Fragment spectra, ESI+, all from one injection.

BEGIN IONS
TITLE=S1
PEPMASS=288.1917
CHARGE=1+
55.055 7 C4H7+
58.066 6 C3H8N+
70.066 8 C4H8N+
72.081 100 C4H10N+
73.085 6
86.097 26 C5H12N+
127.039 28 C6H7O3+
143.118 6 C7H15N2O+
151.076 6 C9H11O2+
171.149 54 C9H19N2O+
172.152 10
181.097 16
187.144 6 C9H19N2O2+
199.144 21 C10H19N2O2+ loss of C3H7NO2
215.139 5 C10H19N2O3+ loss of C3H7NO
245.095 5
255.211 6
264.873 6
END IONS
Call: Likely formula C13H25N3O4 ([M+H]+, ion C13H26N3O4+). RT = 29 s

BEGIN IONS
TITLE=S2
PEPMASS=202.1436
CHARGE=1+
60.045 12 C2H6NO+
83.050 12 C5H7O+
97.065 16 C6H9O+
102.055 12 C4H8NO2+
109.065 14 C7H9O+ loss of C3H11NO2
114.055 15 C5H8NO2+ loss of C5H12O
132.970 12
138.055 15
139.076 17 C8H11O2+ loss of C2H9NO
141.055 12
141.091 20 C8H13O2+ loss of C2H7NO
142.050 16
144.066 20 C6H10NO3+ loss of C4H10
144.102 13 C7H14NO2+ loss of C3H6O
156.138 61 C9H18NO+ loss of CH2O2
157.079 11
158.118 100 C8H16NO2+ loss of C2H4O
179.991 16
END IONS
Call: Likely formula C10H19NO3 ([M+H]+, ion C10H20NO3+). RT = 30 s.
Possible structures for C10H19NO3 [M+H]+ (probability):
CC(=O)CC(C)NC(C(=O)O)C(C)C, p=0.19
CC(C)CC(NC(C)CC=O)C(=O)O (in silico), p=0.03
not listed, p=0.78

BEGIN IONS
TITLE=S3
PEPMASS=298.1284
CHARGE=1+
87.032 9
91.055 11 C7H7+
120.081 46 C8H10N+
130.065 9 C9H8N+
131.058 22
132.081 26 C9H10N+
144.081 12 C10H10N+
156.081 11 C11H10N+
166.086 11 C9H12NO2+
198.091 10 C13H12NO+
216.102 13 C13H14NO2+ loss of CH6O4
234.112 100 C13H16NO3+ loss of CH2O2 + H2O
235.116 15
252.123 14 C13H18NO4+ loss of CH2O2
262.107 49 C14H16NO4+ loss of 2 H2O
263.111 9
280.118 97 C14H18NO5+ loss of H2O
281.121 17
END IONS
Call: Likely formula C14H19NO6 ([M+H]+, ion C14H20NO6+). Likely class: Carboxylic acids and derivatives. RT = 32 s.
Possible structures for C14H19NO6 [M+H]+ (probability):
O=C(O)C(Cc1ccccc1)NCC1(O)OCC(O)C1O, p=0.24
O=C(O)C(Cc1ccccc1)NCC(=O)C(O)C(O)CO, p=0.19
not listed, p=0.57

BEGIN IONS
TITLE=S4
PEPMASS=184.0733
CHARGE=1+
60.082 12 C3H10N+
84.960 5
85.065 4 C5H9O+ loss of H6NO3P
86.097 57 C5H12N+ loss of H3PO4
87.100 3
95.050 3
109.065 3
113.060 3
113.964 11
114.957 4
114.964 3
114.968 3
115.965 3
116.972 2
117.980 6
125.000 31 C2H6O4P+ loss of C3H9N
141.055 7
184.073 100 C5H15NO4P+ (precursor)
END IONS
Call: Composition C5H15NO4P+; not identified further. Likely class: Organonitrogen compounds. RT = 32 s

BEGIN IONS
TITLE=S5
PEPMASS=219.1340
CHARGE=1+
72.045 9 C3H6NO+
85.065 8 C5H9O+
86.097 4 C5H12N+
90.055 100 C3H8NO2+
98.024 7 C4H4NO2+
103.076 7 C5H11O2+
116.034 15 C4H6NO3+
124.076 12 C7H10NO+ loss of C2H9NO3
142.086 6 C7H12NO2+ loss of C2H7NO2
184.097 23 C9H14NO3+ loss of H2O + NH3
202.107 33 C9H16NO4+ loss of NH3
END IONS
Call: Likely formula C9H18N2O4 ([M+H]+, ion C9H19N2O4+). RT = 35 s.
Possible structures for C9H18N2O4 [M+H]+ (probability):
Pantothenamide, CC(C)(CO)C(O)C(=O)NCCC(N)=O, p=0.47
CC(C)(CN)C(O)C(=O)NCCC(=O)O, p=0.04
not listed, p=0.49

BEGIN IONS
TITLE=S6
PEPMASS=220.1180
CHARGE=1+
72.045 8 C3H6NO+
85.065 7 C5H9O+
90.055 100 C3H8NO2+
98.024 8 C4H4NO2+
103.076 7 C5H11O2+ (piece *C(O)C(C)(C)CO)
116.034 14 C4H6NO3+ (piece *C(=O)NCCC(=O)O)
124.076 12 C7H10NO+ loss of C2H8O4
142.086 6 C7H12NO2+ loss of C2H6O3
184.097 23 C9H14NO3+ loss of 2 H2O
202.107 34 C9H16NO4+ loss of H2O
220.118 34 C9H18NO5+ (precursor)
END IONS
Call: C9H17NO5, seen as [M+H]+. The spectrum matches pantothenic acid, CC(C)(CO)C(O)C(=O)NCCC(=O)O (MSI level 2). RT = 36 s

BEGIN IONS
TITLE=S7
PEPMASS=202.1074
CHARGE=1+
60.045 4 C2H6NO+
61.040 4
86.061 7 C4H8NO+
86.097 73 C5H12N+
99.045 9 C5H7O2+
109.065 7 C7H9O+ loss of C2H7NO3
116.035 4 C4H6NO3+ loss of C5H10O
125.060 8 C7H9O2+ loss of C2H7NO2
128.144 5
132.102 100 C6H14NO2+ loss of C3H2O2
132.970 10
143.070 6 C7H11O3+ loss of C2H5NO
156.138 14
156.975 4
157.134 15
179.991 5
202.107 11 C9H16NO4+ (precursor)
END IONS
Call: Composition C9H16NO4+; not identified further. RT = 36 s

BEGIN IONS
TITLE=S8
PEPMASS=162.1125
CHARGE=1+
69.034 5 C4H5O+ loss of C3H11NO2
81.071 14 C6H9+ loss of CH7NO3
84.960 9
85.029 16 C4H5O2+ loss of C3H11NO
99.081 4 C6H11O+ loss of CH5NO2
116.966 4
117.055 5 C5H9O3+ loss of C2H7N
120.966 6
127.076 100 C7H11O2+ loss of H2O + NH3
128.079 10
139.982 18
END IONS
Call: Likely formula C7H12O3 ([M+NH4]+, ion C7H16NO3+). RT = 37 s

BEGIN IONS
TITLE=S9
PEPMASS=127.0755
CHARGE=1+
55.055 6 C4H7+ loss of C3H4O2
57.034 13 C3H5O+ loss of C4H6O
67.055 6 C5H7+ loss of C2H4O2
71.050 10 C4H7O+ loss of C3H4O
79.055 16 C6H7+ loss of CH4O2
81.034 20 C5H5O+ loss of C2H6O
81.070 73 C6H9+ loss of CH2O2
83.050 8 C5H7O+ loss of C2H4O
84.960 6
85.029 100 C4H5O2+ loss of C3H6
85.065 11 C5H9O+ loss of C2H2O
86.032 5
86.993 5
100.025 13
105.004 10
109.029 10
109.065 13 C7H9O+ loss of H2O
127.076 38 C7H11O2+ (precursor)
END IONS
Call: Composition C7H11O2+; not identified further. RT = 38 s

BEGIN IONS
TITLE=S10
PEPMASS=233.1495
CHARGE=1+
74.061 100 C3H8NO+
85.029 19 C4H5O2+
86.097 11 C5H12N+
99.044 21 C5H7O2+
113.964 20
130.979 10
132.102 26 C6H14NO2+
148.990 10
153.091 13 C9H13O2+ loss of CH8N2O2
170.914 9
181.086 17
187.144 15 C9H19N2O2+ loss of CH2O2
188.925 11
193.930 69
199.096 13
207.031 15
211.940 34
233.149 14 C10H21N2O4+ (precursor)
END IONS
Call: Likely formula C10H20N2O4 ([M+H]+, ion C10H21N2O4+). Likely class: Carboxylic acids and derivatives. RT = 39 s.
Possible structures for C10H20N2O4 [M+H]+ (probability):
Threonylleucine, CC(C)CC(NC(=O)C(N)C(C)O)C(=O)O, p=0.18
Thr-Ile, CCC(C)C(NC(=O)C(N)C(C)O)C(=O)O, p=0.05
not listed, p=0.77

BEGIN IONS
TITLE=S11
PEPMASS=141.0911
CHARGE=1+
55.019 8 C3H3O+ loss of C5H10O
72.938 12
90.948 7
97.065 100 C6H9O+ loss of C2H4O
98.069 8
113.964 37
131.974 8
141.091 4 C8H13O2+ (precursor)
END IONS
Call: Composition C8H13O2+; not identified further. RT = 42 s.
Possible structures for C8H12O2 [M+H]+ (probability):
ethenyl hex-2-enoate, C=COC(=O)C=CCCC, p=0.23
6-ethenoxyhex-1-en-3-one, C=COCCCC(=O)C=C, p=0.07
CCCC=CC(=O)CC=O (in silico), p=0.05
5-oxooct-6-enal, CC=CC(=O)CCCC=O, p=0.04
ethenyl 4-methylpent-2-enoate, C=COC(=O)C=CC(C)C, p=0.04
not listed, p=0.57

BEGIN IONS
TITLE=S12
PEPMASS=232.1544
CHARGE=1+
60.082 11 C3H10N+
85.029 100 C4H5O2+
86.032 5
86.097 6
173.081 12 C8H13O4+ loss of C3H9N
232.154 35 C11H22NO4+ (precursor)
END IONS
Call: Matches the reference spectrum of CAR 4:0: C11H21NO4, ion [M+H]+. RT = 42 s

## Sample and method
Organism or sample type: Homo sapiens
Mass spectrometer: Q Exactive
Study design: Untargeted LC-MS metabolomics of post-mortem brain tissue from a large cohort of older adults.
Material: brain tissue
Title: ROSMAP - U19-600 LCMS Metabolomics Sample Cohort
